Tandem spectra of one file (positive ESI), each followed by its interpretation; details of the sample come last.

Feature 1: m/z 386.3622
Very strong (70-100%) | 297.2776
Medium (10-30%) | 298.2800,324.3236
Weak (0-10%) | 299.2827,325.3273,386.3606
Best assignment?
Ion formula C23H48NO3+; adduct and structure open. Likely class: Fatty Acyls. Confidence 0.91. tR 8.6 min.
Assigned peaks: 386.3606 C23H48NO3+ (precursor); 324.3236 C21H42NO+ (C2H6O2 lost); 297.2776 C19H37O2+ (C4H11NO lost)

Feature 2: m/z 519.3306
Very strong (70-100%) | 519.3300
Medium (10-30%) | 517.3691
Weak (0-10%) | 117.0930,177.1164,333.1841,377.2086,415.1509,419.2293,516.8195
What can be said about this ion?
Unknown. tR 8.9 min.

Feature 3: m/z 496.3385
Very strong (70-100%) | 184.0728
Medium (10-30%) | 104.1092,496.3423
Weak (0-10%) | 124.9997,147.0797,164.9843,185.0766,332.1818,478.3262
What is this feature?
Ion formula C24H51NO7P+; adduct and structure open. Likely class: Glycerophospholipids. Confidence 0.99. tR 7.9 min.
Assigned peaks: 496.3423 C24H51NO7P+ (precursor); 478.3262 C24H49NO6P+ (H2O lost); 332.1818 C12H31NO7P+; 184.0728 C5H15NO4P+; 147.0797 C10H11O+; 124.9997 C2H6O4P+

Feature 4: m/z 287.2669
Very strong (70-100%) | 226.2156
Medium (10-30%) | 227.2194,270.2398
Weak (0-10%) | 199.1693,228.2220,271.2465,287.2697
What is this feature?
Ion C16H35N2O2+, likely [M+H]+ of C16H34N2O2; structure open. Confidence 0.99. tR 6.1 min.
Candidates for C16H34N2O2 [M+H]+, with the chance of each: N-[2-(2-hydroxyethylamino)ethyl]dodecanamide, CCCCCCCCCCCC(=O)NCCNCCO: 47%; N-(2-aminoethyl)-N-(2-hydroxyethyl)dodecanamide, CCCCCCCCCCCC(=O)N(CCN)CCO: 5%; none of these: 48%
Assigned peaks: 287.2697 C16H35N2O2+ (precursor); 270.2398 C16H32NO2+ (NH3 lost); 226.2156 C14H28NO+ (C2H7NO lost)

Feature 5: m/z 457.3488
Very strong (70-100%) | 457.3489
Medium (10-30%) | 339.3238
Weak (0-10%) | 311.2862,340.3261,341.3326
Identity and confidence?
Ion C24H50NaO6+, likely [M+Na]+ of C24H50O6; structure open. This ion alone may not settle the call. Confidence 0.93. tR 9.7 min.
Assigned peaks: 457.3489 C24H50NaO6+ (precursor); 339.3238 C22H43O2+

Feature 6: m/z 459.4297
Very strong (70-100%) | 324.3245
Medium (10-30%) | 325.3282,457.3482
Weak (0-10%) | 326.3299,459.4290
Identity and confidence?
Ion formula C30H55N2O+; adduct and structure open. Likely class: Benzene and substituted derivatives. Confidence 0.96. tR 9.2 min.
Candidates for C30H55N2O [M]+, with the chance of each: benzyl-dimethyl-[3-(octadecanoylamino)propyl]azanium, CCCCCCCCCCCCCCCCCC(=O)NCCC[N+](C)(C)Cc1ccccc1: 13%; CC(C)CCCCCCCCCCCCCCC(=O)NCCC[N+](C)(C)Cc1ccccc1: 4%; none of these: 83%
Assigned peaks: 459.4290 C30H55N2O+ (precursor); 324.3245 C21H42NO+

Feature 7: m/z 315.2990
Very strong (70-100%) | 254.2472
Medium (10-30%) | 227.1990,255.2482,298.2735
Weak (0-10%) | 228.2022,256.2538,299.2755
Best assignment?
Ion C18H39N2O2+, likely [M+H]+ of C18H38N2O2; structure open. Confidence 0.97. tR 6.9 min.
Candidates for C18H38N2O2 [M+H]+, with the chance of each: N-[2-(2-hydroxyethylamino)ethyl]tetradecanamide, CCCCCCCCCCCCCC(=O)NCCNCCO: 30%; N-(2-aminoethyl)-N-(2-hydroxyethyl)tetradecanamide, CCCCCCCCCCCCCC(=O)N(CCN)CCO: 7%; none of these: 63%
Assigned peaks: 298.2735 C18H36NO2+ (NH3 lost); 254.2472 C16H32NO+ (C2H7NO lost); 227.1990 C14H27O2+ (C4H12N2 lost)

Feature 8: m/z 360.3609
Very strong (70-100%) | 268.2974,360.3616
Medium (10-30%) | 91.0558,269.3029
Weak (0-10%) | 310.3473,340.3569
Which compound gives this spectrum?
[M]+ of C25H46N: Cetalkonium, CCCCCCCCCCCCCCCC[N+](C)(C)Cc1ccccc1, or an isomer much like it. Likely class: Benzene and substituted derivatives. Confidence 0.97. tR 9.1 min.
Candidates for C25H46N [M]+, with the chance of each: Cetalkonium, CCCCCCCCCCCCCCCC[N+](C)(C)Cc1ccccc1: 97%; none of these: 3%
Assigned peaks: 360.3616 C25H46N+ (precursor); 268.2974 C18H38N+ (C7H8 lost); 91.0558 C7H7+

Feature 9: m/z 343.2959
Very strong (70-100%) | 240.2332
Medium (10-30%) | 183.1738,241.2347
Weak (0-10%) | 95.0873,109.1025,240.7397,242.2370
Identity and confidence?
Ion formula C19H39N2O3+; adduct and structure open. Likely class: Carboxylic acids and derivatives. Confidence 1.00. tR 6.3 min.
Assigned peaks: 240.2332 C15H30NO+; 183.1738 C12H23O+

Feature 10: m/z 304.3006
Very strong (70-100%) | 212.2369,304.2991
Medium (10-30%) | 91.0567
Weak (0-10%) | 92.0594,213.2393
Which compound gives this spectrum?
[M]+ of C21H38N: Benzododecinium, CCCCCCCCCCCC[N+](C)(C)Cc1ccccc1, or an isomer much like it. Likely class: Benzene and substituted derivatives. Confidence 0.97. tR 7.7 min.
Candidates for C21H38N [M]+, with the chance of each: Benzododecinium, CCCCCCCCCCCC[N+](C)(C)Cc1ccccc1: 97%; none of these: 3%
Assigned peaks: 304.2991 C21H38N+ (precursor); 212.2369 C14H30N+ (C7H8 lost)

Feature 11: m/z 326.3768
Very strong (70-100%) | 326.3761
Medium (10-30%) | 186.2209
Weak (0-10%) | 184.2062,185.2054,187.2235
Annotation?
[M]+ of C22H48N: Didecyl-dimethylammonium, CCCCCCCCCC[N+](C)(C)CCCCCCCCCC, or an isomer much like it. Likely class: Organonitrogen compounds. Confidence 0.96. tR 8.8 min.
Candidates for C22H48N [M]+, with the chance of each: Didecyl-dimethylammonium, CCCCCCCCCC[N+](C)(C)CCCCCCCCCC: 96%; none of these: 4%
Assigned peaks: 326.3761 C22H48N+ (precursor); 186.2209 C12H28N+; 184.2062 C12H26N+

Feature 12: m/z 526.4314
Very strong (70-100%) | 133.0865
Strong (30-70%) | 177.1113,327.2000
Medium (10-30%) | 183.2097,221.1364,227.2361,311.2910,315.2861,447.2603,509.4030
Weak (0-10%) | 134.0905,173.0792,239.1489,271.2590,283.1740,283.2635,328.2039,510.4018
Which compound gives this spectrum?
Ion C27H60NO8+, likely [M+NH4]+ of C27H56O8; structure open. Confidence 0.97. tR 9.2 min.
Candidates for C27H56O8 [M+NH4]+, with the chance of each: CCCCCCCCCCCCCOCCOCCOCCOCCOCCOCCOCCO: 23%; CC(C)CCCCCCCCCCOCCOCCOCCOCCOCCOCCOCCO: 15%; none of these: 62%
Assigned peaks: 510.4018 C26H56NO8+ (CH4 lost); 509.4030 C27H57O8+ (NH3 lost); 327.2000 C14H31O8+; 283.2635 C18H35O2+; 283.1740 C12H27O7+; 239.1489 C10H23O6+; 227.2361 C15H31O+; 183.2097 C13H27+; 173.0792 C8H13O4+

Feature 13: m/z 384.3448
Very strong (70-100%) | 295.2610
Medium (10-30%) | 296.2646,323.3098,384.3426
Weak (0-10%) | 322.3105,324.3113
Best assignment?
Ion formula C23H46NO3+; adduct and structure open. Confidence 0.95. tR 8.2 min.
Assigned peaks: 384.3426 C23H46NO3+ (precursor); 322.3105 C21H40NO+ (C2H6O2 lost); 295.2610 C19H35O2+ (C4H11NO lost)

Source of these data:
Source given for the study: Homo sapiens
MS platform: maXis
Health: no asthma
Material: child mattress dust
Project: Mattress Dust
Accession: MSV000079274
